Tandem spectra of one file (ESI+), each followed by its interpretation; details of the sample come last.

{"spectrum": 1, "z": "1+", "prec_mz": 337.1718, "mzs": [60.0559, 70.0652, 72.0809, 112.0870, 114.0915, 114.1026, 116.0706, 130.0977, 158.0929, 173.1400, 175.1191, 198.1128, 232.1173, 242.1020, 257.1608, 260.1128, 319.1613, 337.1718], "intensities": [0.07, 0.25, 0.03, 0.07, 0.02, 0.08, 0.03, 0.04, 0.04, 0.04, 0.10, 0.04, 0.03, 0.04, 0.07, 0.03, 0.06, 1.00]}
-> Composition C12H25N4O7+; not identified further. tR 583 s. Collision energy 30.
Peak assignments: 70.0652 C4H8N+; 72.0809 C4H10N+; 112.0870 C5H10N3+; 114.0915 C6H12NO+; 114.1026 C5H12N3+; 116.0706 C5H10NO2+; 130.0977 C5H12N3O+; 158.0929 C6H12N3O2+; 173.1400 C7H17N4O+; 175.1191 C6H15N4O2+; 198.1128 C10H16NO3+; 232.1173 C10H18NO5+; 242.1020 C11H16NO5+; 257.1608 C11H21N4O3+; 260.1128 C11H18NO6+; 319.1613 C12H23N4O6+; 337.1718 C12H25N4O7+ (precursor)

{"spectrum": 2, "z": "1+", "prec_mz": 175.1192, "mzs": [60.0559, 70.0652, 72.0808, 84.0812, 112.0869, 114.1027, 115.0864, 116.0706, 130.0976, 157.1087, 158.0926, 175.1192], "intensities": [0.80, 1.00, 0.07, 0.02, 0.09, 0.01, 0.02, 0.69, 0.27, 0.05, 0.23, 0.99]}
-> C6H14N4O2, seen as [M+H]+. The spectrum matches Arginine, N=C(N)NCCCC(N)C(=O)O (MSI level 2). Class: Organic acids and derivatives / Carboxylic acids and derivatives. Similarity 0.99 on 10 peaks. tR 583 s. Collision energy 30.
Peak assignments: 70.0652 C4H8N+; 72.0808 C4H10N+; 112.0869 C5H10N3+; 114.1027 C5H12N3+; 115.0864 C5H11N2O+; 116.0706 C5H10NO2+ from *CCCC(N)C(=O)O; 130.0976 C5H12N3O+; 157.1087 C6H13N4O+; 158.0926 C6H12N3O2+; 175.1192 C6H15N4O2+ (precursor)

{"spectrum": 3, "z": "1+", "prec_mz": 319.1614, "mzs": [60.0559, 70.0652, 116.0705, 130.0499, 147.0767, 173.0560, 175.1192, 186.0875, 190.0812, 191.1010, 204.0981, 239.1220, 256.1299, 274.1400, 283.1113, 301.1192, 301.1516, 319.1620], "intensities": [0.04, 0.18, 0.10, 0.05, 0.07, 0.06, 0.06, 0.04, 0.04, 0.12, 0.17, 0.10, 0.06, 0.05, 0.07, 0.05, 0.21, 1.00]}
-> Composition C12H23N4O6+; not identified further. Class: Carboxylic acids and derivatives. tR 584 s. Collision energy 30.
Peak assignments: 70.0652 C4H8N+; 116.0705 C5H10NO2+; 130.0499 C5H8NO3+; 147.0767 C5H11N2O3+; 173.0560 C6H9N2O4+; 175.1192 C6H15N4O2+; 186.0875 C7H12N3O3+; 204.0981 C7H14N3O4+; 256.1299 C11H18N3O4+; 274.1400 C11H20N3O5+; 301.1516 C12H21N4O5+; 319.1620 C12H23N4O6+ (precursor)

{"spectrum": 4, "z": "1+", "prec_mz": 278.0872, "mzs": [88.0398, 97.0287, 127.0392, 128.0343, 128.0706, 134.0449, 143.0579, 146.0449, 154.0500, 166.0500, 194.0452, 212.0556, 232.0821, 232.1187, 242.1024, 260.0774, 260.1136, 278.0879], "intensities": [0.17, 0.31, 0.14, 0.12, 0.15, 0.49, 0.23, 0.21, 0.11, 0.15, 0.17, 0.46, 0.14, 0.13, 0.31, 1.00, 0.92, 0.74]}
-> Composition C10H16NO8+; not identified further. Class: Carboxylic acids and derivatives. tR 584 s. Collision energy 30.
Structure candidates for C10H17NO9 [M+H-H2O]+, most likely first: O=C(O)CC(NCC(=O)C(O)C(O)C(O)CO)C(=O)O (0.45); O=C(O)CC(NCC1(O)OC(CO)C(O)C1O)C(=O)O (0.10); O=CC(NC(CC(=O)O)C(=O)O)C(O)C(O)C(O)CO (0.08); not listed (0.37)
Peak assignments: 88.0398 C3H6NO2+; 97.0287 C5H5O2+; 127.0392 C6H7O3+; 128.0343 C5H6NO3+; 128.0706 C6H10NO2+; 134.0449 C4H8NO4+; 146.0449 C5H8NO4+; 154.0500 C7H8NO3+; 166.0500 C8H8NO3+; 194.0452 C9H8NO4+; 212.0556 C9H10NO5+; 232.0821 C9H14NO6+; 260.0774 C10H14NO7+; 278.0879 C10H16NO8+ (precursor)

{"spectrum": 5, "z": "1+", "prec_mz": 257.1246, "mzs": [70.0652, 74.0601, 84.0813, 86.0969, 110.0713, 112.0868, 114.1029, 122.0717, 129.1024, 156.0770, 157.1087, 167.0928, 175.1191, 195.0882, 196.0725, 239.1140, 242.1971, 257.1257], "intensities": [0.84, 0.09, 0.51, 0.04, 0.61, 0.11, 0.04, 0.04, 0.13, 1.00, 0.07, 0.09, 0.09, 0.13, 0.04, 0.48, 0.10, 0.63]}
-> Likely formula C10H16N4O4 ([M+H]+, ion C10H17N4O4+). Class: Carboxylic acids and derivatives. tR 584 s. Collision energy 30.
Structure candidates for C10H16N4O4 [M+H]+, most likely first: Thr-His, CC(O)C(N)C(=O)NC(Cc1cnc[nH]1)C(=O)O (0.44); not listed (0.56)
Peak assignments: 70.0652 C4H8N+; 74.0601 C3H8NO+; 84.0813 C5H10N+; 86.0969 C5H12N+; 110.0713 C5H8N3+; 112.0868 C5H10N3+; 114.1029 C5H12N3+; 122.0717 C6H8N3+; 129.1024 C6H13N2O+; 156.0770 C6H10N3O2+; 157.1087 C6H13N4O+; 167.0928 C7H11N4O+; 175.1191 C6H15N4O2+; 195.0882 C8H11N4O2+; 196.0725 C8H10N3O3+; 239.1140 C10H15N4O3+; 257.1257 C10H17N4O4+ (precursor)

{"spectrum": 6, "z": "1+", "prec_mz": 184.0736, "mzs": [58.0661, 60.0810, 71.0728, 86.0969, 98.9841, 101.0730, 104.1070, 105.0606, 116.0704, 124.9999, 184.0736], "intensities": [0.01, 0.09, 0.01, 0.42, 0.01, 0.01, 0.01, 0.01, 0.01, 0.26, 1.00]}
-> Composition C5H15NO4P+; not identified further. tR 584 s. Collision energy 30.
Peak assignments: 60.0810 C3H10N+; 86.0969 C5H12N+; 124.9999 C2H6O4P+; 184.0736 C5H15NO4P+ (precursor)

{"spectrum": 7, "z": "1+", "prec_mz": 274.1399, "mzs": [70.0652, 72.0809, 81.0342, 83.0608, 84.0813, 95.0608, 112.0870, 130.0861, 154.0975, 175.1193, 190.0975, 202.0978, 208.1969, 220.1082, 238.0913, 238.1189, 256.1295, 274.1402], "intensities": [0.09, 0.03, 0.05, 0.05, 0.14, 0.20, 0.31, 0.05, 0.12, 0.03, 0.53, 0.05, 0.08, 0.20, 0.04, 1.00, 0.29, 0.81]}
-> Composition C11H20N3O5+; not identified further. tR 584 s. Collision energy 30.
Peak assignments: 70.0652 C4H8N+; 81.0342 C5H5O+; 83.0608 C4H7N2+; 84.0813 C5H10N+; 95.0608 C5H7N2+; 112.0870 C5H10N3+; 130.0861 C6H12NO2+; 154.0975 C7H12N3O+; 190.0975 C10H12N3O+; 202.0978 C11H12N3O+; 220.1082 C11H14N3O2+; 238.1189 C11H16N3O3+; 256.1295 C11H18N3O4+; 274.1402 C11H20N3O5+ (precursor)

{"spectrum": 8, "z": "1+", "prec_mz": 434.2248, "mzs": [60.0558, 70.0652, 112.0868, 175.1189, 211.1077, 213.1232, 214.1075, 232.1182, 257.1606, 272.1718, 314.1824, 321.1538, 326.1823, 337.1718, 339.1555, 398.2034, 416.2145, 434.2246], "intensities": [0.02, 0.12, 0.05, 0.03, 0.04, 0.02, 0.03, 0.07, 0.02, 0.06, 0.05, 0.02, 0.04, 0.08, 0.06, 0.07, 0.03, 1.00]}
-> Likely formula C17H31N5O8 ([M+H]+, ion C17H32N5O8+). Class: Carboxylic acids and derivatives. tR 585 s. Collision energy 30.
Peak assignments: 70.0652 C4H8N+; 112.0868 C5H10N3+; 175.1189 C6H15N4O2+; 211.1077 C10H15N2O3+; 213.1232 C10H17N2O3+; 214.1075 C10H16NO4+; 232.1182 C10H18NO5+; 257.1606 C11H21N4O3+; 272.1718 C11H22N5O3+; 314.1824 C13H24N5O4+; 321.1538 C14H25O8+; 326.1823 C14H24N5O4+; 337.1718 C12H25N4O7+; 339.1555 C16H23N2O6+; 398.2034 C17H28N5O6+; 416.2145 C17H30N5O7+; 434.2246 C17H32N5O8+ (precursor)

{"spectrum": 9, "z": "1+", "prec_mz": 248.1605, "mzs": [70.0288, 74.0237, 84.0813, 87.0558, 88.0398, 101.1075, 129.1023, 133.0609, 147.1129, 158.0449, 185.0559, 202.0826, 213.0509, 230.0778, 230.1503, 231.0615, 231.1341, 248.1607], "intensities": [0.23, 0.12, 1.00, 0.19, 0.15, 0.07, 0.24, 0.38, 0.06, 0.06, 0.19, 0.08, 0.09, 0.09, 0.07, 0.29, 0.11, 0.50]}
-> Likely formula C10H21N3O4 ([M+H]+, ion C10H22N3O4+). Class: Carboxylic acids and derivatives. tR 585 s. Collision energy 30.
Structure candidates for C10H21N3O4 [M+H]+, most likely first: Lysyl threonine, CC(O)C(NC(=O)C(N)CCCCN)C(=O)O (0.35); not listed (0.65)
Peak assignments: 70.0288 C3H4NO+; 74.0237 C2H4NO2+; 84.0813 C5H10N+; 87.0558 C3H7N2O+; 88.0398 C3H6NO2+; 101.1075 C5H13N2+; 129.1023 C6H13N2O+; 133.0609 C4H9N2O3+; 147.1129 C6H15N2O2+; 230.1503 C10H20N3O3+; 231.1341 C10H19N2O4+; 248.1607 C10H22N3O4+ (precursor)

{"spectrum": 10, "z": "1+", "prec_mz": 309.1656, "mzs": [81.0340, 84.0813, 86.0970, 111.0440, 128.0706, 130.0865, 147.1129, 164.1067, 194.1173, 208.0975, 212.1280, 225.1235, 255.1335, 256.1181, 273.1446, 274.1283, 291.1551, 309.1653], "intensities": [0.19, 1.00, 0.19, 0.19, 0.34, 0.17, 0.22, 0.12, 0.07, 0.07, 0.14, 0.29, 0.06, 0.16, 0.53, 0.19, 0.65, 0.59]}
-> Formula C12H24N2O7, ion [M+H]+. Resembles fructosyl-lysine (NC(CCCCNCC(=O)C(O)C(O)C(O)CO)C(=O)O) but not peak for peak; possibly an isomer. Belongs to Organic acids and derivatives > Carboxylic acids and derivatives. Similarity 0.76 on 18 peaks. tR 586 s. Collision energy 30.
Peak assignments: 81.0340 C5H5O+; 84.0813 C5H10N+; 86.0970 C5H12N+; 111.0440 C6H7O2+; 128.0706 C6H10NO2+; 130.0865 C6H12NO2+; 147.1129 C6H15N2O2+; 164.1067 C10H14NO+; 194.1173 C11H16NO2+; 212.1280 C11H18NO3+; 225.1235 C11H17N2O3+; 255.1335 C12H19N2O4+; 256.1181 C12H18NO5+; 273.1446 C12H21N2O5+; 291.1551 C12H23N2O6+; 309.1653 C12H25N2O7+ (precursor)

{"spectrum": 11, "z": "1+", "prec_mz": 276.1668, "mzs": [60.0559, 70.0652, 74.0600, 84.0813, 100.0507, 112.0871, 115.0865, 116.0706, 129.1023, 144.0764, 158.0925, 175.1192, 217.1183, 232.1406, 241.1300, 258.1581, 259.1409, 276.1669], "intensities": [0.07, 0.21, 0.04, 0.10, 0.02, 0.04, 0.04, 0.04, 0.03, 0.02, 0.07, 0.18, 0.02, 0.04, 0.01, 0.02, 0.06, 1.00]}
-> Level 3: related to the [M+H]+ ion of Valylarginine, CC(C)C(N)C(=O)NC(CCCN=C(N)N)C(=O)O, with +O -CH2 (+1.9793 Da). Ion C10H22N5O4+, neutral C10H21N5O4. Treat the relationship as a lead only. tR 586 s. Collision energy 30.
Peak assignments: 70.0652 C4H8N+; 74.0600 C3H8NO+; 84.0813 C5H10N+; 112.0871 C5H10N3+; 115.0865 C5H11N2O+; 116.0706 C5H10NO2+; 129.1023 C6H13N2O+; 144.0764 C5H10N3O2+; 158.0925 C6H12N3O2+; 175.1192 C6H15N4O2+; 217.1183 C9H17N2O4+; 241.1300 C10H17N4O3+; 259.1409 C10H19N4O4+; 276.1669 C10H22N5O4+ (precursor)

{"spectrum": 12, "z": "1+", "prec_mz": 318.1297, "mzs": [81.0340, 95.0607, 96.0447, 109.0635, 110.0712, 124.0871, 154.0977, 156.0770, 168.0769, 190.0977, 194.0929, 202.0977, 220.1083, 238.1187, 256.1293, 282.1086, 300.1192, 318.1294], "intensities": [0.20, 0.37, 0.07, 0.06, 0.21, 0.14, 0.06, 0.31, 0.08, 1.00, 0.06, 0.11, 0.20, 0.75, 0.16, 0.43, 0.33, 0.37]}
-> Likely formula C12H19N3O7 ([M+H]+, ion C12H20N3O7+). Class: Carboxylic acids and derivatives. tR 586 s. Collision energy 30.
Structure candidates for C12H19N3O7 [M+H]+, most likely first: <small>D</small>-Fructose-<small>L</small>-histidine, O=C(O)C(Cc1cnc[nH]1)NCC(=O)C(O)C(O)C(O)CO (0.20); N-(1-Deoxy-1-fructosyl)histidine, O=C(O)C(Cc1c[nH]cn1)NCC1(O)OC(CO)C(O)C1O (0.12); O=C(O)C(Cc1cnc[nH]1)NCC1(O)OCC(O)C(O)C1O (0.05); not listed (0.63)
Peak assignments: 81.0340 C5H5O+; 95.0607 C5H7N2+; 96.0447 C5H6NO+; 110.0712 C5H8N3+; 124.0871 C6H10N3+; 154.0977 C7H12N3O+; 156.0770 C6H10N3O2+; 168.0769 C7H10N3O2+; 190.0977 C10H12N3O+; 194.0929 C9H12N3O2+; 202.0977 C11H12N3O+; 220.1083 C11H14N3O2+; 238.1187 C11H16N3O3+; 256.1293 C11H18N3O4+; 282.1086 C12H16N3O5+; 300.1192 C12H18N3O6+; 318.1294 C12H20N3O7+ (precursor)

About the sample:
Acquired on: Thermo Q Exactive HF hybrid Orbitrap
Run type: pooled QC
Sample: chromatography: HILIC; XBridge BEH Amide (100 x 2.1mm,2.5um); material: Feces
Title: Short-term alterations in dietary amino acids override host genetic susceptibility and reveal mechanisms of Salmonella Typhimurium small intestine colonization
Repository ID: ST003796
